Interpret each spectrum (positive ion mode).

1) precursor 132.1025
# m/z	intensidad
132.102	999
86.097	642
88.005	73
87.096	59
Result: Ion C6H14NO2+, likely [M+H]+ of C6H13NO2; structure open. Class: Carboxylic acids and derivatives. (p = 0.93). It comes off at 14.0 min.
Annotated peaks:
- 86.097 = C5H12N+ (CH2O2 lost)
- 132.102 = C6H14NO2+ precursor
Ranked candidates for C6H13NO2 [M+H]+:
- Isoleucine, CCC(C)C(N)C(=O)O, p=30%
- Leucine, CC(C)CC(N)C(=O)O, p=5%
- something else, p=65%

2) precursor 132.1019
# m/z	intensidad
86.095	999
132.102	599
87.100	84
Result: Ion C6H14NO2+, likely [M+H]+ of C6H13NO2; structure open. Class: Carboxylic acids and derivatives. (p = 0.99). It comes off at 14.0 min.
Annotated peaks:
- 86.095 = C5H12N+ (CH2O2 lost)
- 132.102 = C6H14NO2+ precursor
Ranked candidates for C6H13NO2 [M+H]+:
- Leucine, CC(C)CC(N)C(=O)O, p=28%
- Isoleucine, CCC(C)C(N)C(=O)O, p=8%
- something else, p=64%

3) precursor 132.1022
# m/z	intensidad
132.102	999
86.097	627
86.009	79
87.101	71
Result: Ion C6H14NO2+, likely [M+H]+ of C6H13NO2; structure open. (p = 0.93). It comes off at 14.0 min.
Annotated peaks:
- 86.097 = C5H12N+ (CH2O2 lost)
- 132.102 = C6H14NO2+ precursor
Ranked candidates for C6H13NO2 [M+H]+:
- Isoleucine, CCC(C)C(N)C(=O)O, p=30%
- Leucine, CC(C)CC(N)C(=O)O, p=5%
- something else, p=65%

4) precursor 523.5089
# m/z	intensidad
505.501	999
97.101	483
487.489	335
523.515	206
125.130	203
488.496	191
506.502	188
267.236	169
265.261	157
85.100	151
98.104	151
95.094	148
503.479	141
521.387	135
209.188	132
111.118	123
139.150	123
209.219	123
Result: Tentative composition C34H67O3+. (p = 0.61). It comes off at 14.3 min.
Annotated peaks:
- 85.100 = C6H13+
- 97.101 = C7H13+
- 111.118 = C8H15+
- 139.150 = C10H19+
- 209.188 = C14H25O+
- 487.489 = C34H63O+ (2 H2O lost)
- 505.501 = C34H65O2+ (H2O lost)
- 523.515 = C34H67O3+ precursor

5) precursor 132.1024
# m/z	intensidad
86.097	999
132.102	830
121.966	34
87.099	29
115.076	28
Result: Ion C6H14NO2+, likely [M+H]+ of C6H13NO2; structure open. (p = 0.99). It comes off at 14.7 min.
Annotated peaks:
- 86.097 = C5H12N+ (CH2O2 lost)
- 132.102 = C6H14NO2+ precursor
Ranked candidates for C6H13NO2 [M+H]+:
- 2-(propylamino)propanoic acid, CCCNC(C)C(=O)O, p=5%
- Leucine, CC(C)CC(N)C(=O)O, p=5%
- something else, p=90%

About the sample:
Sample origin: Mus musculus
Instrument: maXis
Preparation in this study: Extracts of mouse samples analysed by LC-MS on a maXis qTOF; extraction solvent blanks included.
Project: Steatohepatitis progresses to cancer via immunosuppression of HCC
